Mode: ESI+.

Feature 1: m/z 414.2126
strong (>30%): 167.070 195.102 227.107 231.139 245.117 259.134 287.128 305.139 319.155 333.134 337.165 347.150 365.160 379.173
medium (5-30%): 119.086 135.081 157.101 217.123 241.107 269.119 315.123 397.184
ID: Likely formula C20H28O8 ([M+NH4]+, ion C20H32NO8+). Retention time: 8.7 min.
Peak formulas, by exact mass: 119.086 = C9H11+ | 135.081 = C9H11O+ | 157.101 = C12H13+ | 167.070 = C9H11O3+ | 195.102 = C11H15O3+ | 217.123 = C14H17O2+ | 227.107 = C15H15O2+ | 231.139 = C15H19O2+ | 241.107 = C12H17O5+ | 269.119 = C17H17O3+ | 287.128 = C17H19O4+ | 305.139 = C17H21O5+ | 315.123 = C18H19O5+ (loss of C2H13NO3) | 319.155 = C18H23O5+ (loss of C2H9NO3) | 333.134 = C18H21O6+ (loss of C2H11NO2) | 337.165 = C18H25O6+ (loss of C2H7NO2) | 347.150 = C19H23O6+ (loss of CH9NO2) | 365.160 = C19H25O7+ (loss of CH7NO)

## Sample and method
Source given for the study: environmental samples
MS platform: Q Exactive
Preparation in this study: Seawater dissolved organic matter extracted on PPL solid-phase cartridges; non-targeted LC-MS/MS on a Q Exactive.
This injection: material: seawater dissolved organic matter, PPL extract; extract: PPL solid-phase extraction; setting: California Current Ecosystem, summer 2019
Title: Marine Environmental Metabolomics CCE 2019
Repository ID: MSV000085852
